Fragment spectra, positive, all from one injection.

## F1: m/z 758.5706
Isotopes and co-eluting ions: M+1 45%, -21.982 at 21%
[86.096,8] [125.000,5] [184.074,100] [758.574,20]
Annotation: phosphatidylcholine; PC 34:2; C42H80NO8P; [M+H]+. Retention time: 388 s. Energy setting: 35.
Assigned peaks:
- 86.096: C5H12N+
- 125.000: C2H6O4P+
- 184.074: C5H15NO4P+
- 758.574: C42H81NO8P+ precursor

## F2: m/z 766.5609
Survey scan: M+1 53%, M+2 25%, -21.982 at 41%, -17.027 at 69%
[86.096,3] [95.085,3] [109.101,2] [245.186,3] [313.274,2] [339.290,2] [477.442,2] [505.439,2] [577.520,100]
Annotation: phosphatidylglycerol (or its isomer BMP); PG 34:1; C40H77O10P; [M+NH4]+. Retention time: 390 s. Energy setting: 35.
Assigned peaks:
- 577.520: C37H69O4+

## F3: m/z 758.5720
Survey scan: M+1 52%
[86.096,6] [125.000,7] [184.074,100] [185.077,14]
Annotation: [M+H]+ of PC 34:2, C42H80NO8P (rule-based lipid annotation). Only the total of carbons and double bonds is known. Retention time: 391 s. Energy setting: 35.
Assigned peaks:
- 86.096: C5H12N+
- 125.000: C2H6O4P+
- 184.074: C5H15NO4P+

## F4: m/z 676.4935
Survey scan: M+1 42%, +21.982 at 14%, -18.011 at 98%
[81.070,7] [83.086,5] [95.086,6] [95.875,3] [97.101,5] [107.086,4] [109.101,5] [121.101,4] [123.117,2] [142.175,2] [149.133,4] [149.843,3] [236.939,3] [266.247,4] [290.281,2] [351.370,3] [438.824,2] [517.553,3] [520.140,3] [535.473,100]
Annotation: Level 3: PE 31:1 | C36H70NO8P | [M+H]+. Retention time: 392 s. Energy setting: 35.
Assigned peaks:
- 81.070: C6H9+
- 83.086: C6H11+
- 95.086: C7H11+
- 97.101: C7H13+
- 109.101: C8H13+
- 535.473: C34H63O4+

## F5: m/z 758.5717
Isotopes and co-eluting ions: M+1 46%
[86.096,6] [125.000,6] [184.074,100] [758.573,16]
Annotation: [M+H]+ of PC 34:2, C42H80NO8P. Estimated probability 0.99. Retention time: 395 s. Energy setting: 35.
Assigned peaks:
- 86.096: C5H12N+
- 125.000: C2H6O4P+
- 184.074: C5H15NO4P+
- 758.573: C42H81NO8P+ precursor

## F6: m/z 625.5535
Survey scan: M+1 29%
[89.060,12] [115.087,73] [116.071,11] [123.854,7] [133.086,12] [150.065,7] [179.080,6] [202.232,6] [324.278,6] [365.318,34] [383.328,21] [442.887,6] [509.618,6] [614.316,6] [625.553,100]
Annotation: [M+H]+ of C37H72N2O5: NAOrn 15:0/17:0, CCCCCCCCCCCCCCC(=O)OC(CCCCCCCC)CCCCCCCC(=O)NC(CCCN)C(=O)O, or an isomer much like it. Class: Carboxylic acids and derivatives. Estimated probability 0.91. Retention time: 399 s. Energy setting: 35.
Structure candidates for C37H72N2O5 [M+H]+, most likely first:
- Ornithine-containing lipid, CC(C)CCCCCCCCCCCC(=O)OC(CCCCCCCCCCCC(C)C)CC(=O)NC(CCCN)C(=O)O (13%)
- NAOrn 15:0/17:0, CCCCCCCCCCCCCCC(=O)OC(CCCCCCCC)CCCCCCCC(=O)NC(CCCN)C(=O)O (6%)
- 5-amino-2-(9-decanoyloxydocosanoylamino)pentanoic acid, CCCCCCCCCCCCCC(CCCCCCCC(=O)NC(CCCN)C(=O)O)OC(=O)CCCCCCCCC (5%)
- 5-amino-2-(9-tridecanoyloxynonadecanoylamino)pentanoic acid, CCCCCCCCCCCCC(=O)OC(CCCCCCCCCC)CCCCCCCC(=O)NC(CCCN)C(=O)O (4%)
- 5-amino-2-(9-dodecanoyloxyicosanoylamino)pentanoic acid, CCCCCCCCCCCC(=O)OC(CCCCCCCCCCC)CCCCCCCC(=O)NC(CCCN)C(=O)O (4%)
- other (68%)
Assigned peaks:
- 115.087: C5H11N2O+
- 116.071: C5H10NO2+
- 383.328: C22H43N2O3+
- 625.553: C37H73N2O5+ precursor

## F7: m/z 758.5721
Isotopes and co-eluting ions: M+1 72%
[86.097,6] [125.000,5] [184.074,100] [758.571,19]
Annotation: Level 3: PC 34:2 | C42H80NO8P | [M+H]+. Only the total of carbons and double bonds is known. Retention time: 399 s. Energy setting: 35.
Assigned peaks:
- 86.097: C5H12N+
- 125.000: C2H6O4P+
- 184.074: C5H15NO4P+
- 758.571: C42H81NO8P+ precursor

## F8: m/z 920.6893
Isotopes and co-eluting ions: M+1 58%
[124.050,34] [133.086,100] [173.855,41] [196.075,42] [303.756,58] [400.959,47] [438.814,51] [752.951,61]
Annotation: Unknown. Retention time: 400 s. Energy setting: 35.

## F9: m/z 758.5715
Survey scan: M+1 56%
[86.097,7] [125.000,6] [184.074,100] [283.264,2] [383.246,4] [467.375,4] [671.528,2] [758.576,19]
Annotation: phosphatidylcholine; PC 34:2; C42H80NO8P; [M+H]+. Only the total of carbons and double bonds is known. Retention time: 405 s. Energy setting: 35.
Assigned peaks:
- 86.097: C5H12N+
- 125.000: C2H6O4P+
- 184.074: C5H15NO4P+
- 467.375: C28H51O5+
- 758.576: C42H81NO8P+ precursor

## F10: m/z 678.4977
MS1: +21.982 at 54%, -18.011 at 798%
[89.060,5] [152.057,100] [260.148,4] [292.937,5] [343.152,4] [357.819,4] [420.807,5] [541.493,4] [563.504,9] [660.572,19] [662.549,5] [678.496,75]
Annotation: Not annotated. Retention time: 406 s. Energy setting: 35.

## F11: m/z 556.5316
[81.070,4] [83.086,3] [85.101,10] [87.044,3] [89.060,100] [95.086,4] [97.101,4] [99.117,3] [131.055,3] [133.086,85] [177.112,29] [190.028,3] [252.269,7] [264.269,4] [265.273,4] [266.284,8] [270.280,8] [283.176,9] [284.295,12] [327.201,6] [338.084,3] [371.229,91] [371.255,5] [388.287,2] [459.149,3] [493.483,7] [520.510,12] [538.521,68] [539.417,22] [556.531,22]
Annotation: Ion C34H70NO4+, likely [M+H]+ of C34H69NO4; structure open. Estimated probability 0.93. Retention time: 407 s. Energy setting: 35.
Assigned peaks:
- 81.070: C6H9+
- 85.101: C6H13+
- 97.101: C7H13+
- 252.269: C17H34N+
- 266.284: C18H36N+
- 270.280: C17H36NO+
- 284.295: C18H38NO+
- 520.510: C34H66NO2+ loss of 2 H2O
- 538.521: C34H68NO3+ loss of H2O
- 556.531: C34H70NO4+ precursor

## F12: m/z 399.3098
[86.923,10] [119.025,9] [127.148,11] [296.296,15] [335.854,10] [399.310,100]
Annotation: Not annotated. Retention time: 408 s. Energy setting: 35.

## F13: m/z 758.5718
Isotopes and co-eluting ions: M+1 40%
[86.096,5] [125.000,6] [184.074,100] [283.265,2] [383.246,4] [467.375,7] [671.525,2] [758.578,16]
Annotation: Level 3: PC 34:2 | C42H80NO8P | [M+H]+. Retention time: 408 s. Energy setting: 35.
Assigned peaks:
- 86.096: C5H12N+
- 125.000: C2H6O4P+
- 184.074: C5H15NO4P+
- 758.578: C42H81NO8P+ precursor

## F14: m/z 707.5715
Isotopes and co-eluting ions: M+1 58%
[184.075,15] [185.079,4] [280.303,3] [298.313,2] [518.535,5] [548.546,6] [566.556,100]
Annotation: The ion is C38H80N2O7P+. Estimated probability 0.92. Retention time: 411 s. Energy setting: 35.
Assigned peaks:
- 184.075: C12H10NO+

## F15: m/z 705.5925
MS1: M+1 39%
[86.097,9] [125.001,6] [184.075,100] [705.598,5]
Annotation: The ion is C39H82N2O6P+. Class: Sphingolipids. Estimated probability 1.00. Retention time: 411 s. Energy setting: 35.
Assigned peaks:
- 86.097: C5H12N+
- 125.001: C2H6O4P+
- 184.075: C12H10NO+
- 705.598: C39H82N2O6P+ precursor

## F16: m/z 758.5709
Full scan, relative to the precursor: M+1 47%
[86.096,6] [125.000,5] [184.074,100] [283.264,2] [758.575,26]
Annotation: Fragments are those of a phosphatidylcholine. Mass fits PC 34:2, C42H80NO8P, as [M+H]+. Sum composition; the individual chains are not resolved. Retention time: 412 s. Energy setting: 35.
Assigned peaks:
- 86.096: C5H12N+
- 125.000: C2H6O4P+
- 184.074: C5H15NO4P+
- 758.575: C42H81NO8P+ precursor

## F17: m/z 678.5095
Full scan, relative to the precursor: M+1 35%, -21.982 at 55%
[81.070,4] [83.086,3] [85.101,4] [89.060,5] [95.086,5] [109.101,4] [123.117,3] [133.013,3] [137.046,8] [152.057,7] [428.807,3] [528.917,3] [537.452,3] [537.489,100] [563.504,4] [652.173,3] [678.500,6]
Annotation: Fragments are those of a phosphatidylethanolamine. Mass fits PE 31:0, C36H72NO8P, as [M+H]+. Sum composition; the individual chains are not resolved. Retention time: 413 s. Energy setting: 35.
Assigned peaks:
- 81.070: C6H9+
- 95.086: C7H11+
- 537.489: C34H65O4+
- 678.500: C36H73NO8P+ precursor

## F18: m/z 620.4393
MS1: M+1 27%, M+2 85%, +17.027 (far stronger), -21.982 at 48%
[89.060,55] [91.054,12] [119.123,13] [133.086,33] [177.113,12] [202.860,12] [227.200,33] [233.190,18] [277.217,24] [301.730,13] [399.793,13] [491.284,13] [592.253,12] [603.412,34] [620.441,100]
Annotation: Ion C32H62NO10+, likely [M+NH4]+ of C32H58O10; structure open. Estimated probability 0.93. Retention time: 413 s. Energy setting: 35.
Structure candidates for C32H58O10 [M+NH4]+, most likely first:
- Igepal CA, CC(C)(C)CC(C)(C)c1ccc(OCCOCCOCCOCCOCCOCCOCCOCCOCCO)cc1 (36%)
- CCCCCCCCc1ccc(OCCOCCOCCOCCOCCOCCOCCOCCOCCO)cc1 (17%)
- CCCCCCCCc1ccccc1OCCOCCOCCOCCOCCOCCOCCOCCOCCO (3%)
- other (44%)
Assigned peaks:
- 89.060: C4H9O2+
- 91.054: C7H7+
- 177.113: C8H17O4+
- 227.200: C14H27O2+
- 233.190: C16H25O+
- 277.217: C18H29O2+
- 603.412: C32H59O10+ loss of NH3
- 620.441: C32H62NO10+ precursor

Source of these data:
Source: Homo sapiens
Instrument: Obitrap ID-X Tribrid
Method: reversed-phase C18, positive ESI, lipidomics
Material: tibial bone
Time: 219 days post-mortem
Decomposition stage: Skeletonised
Clinical group: deceased body donor
Study: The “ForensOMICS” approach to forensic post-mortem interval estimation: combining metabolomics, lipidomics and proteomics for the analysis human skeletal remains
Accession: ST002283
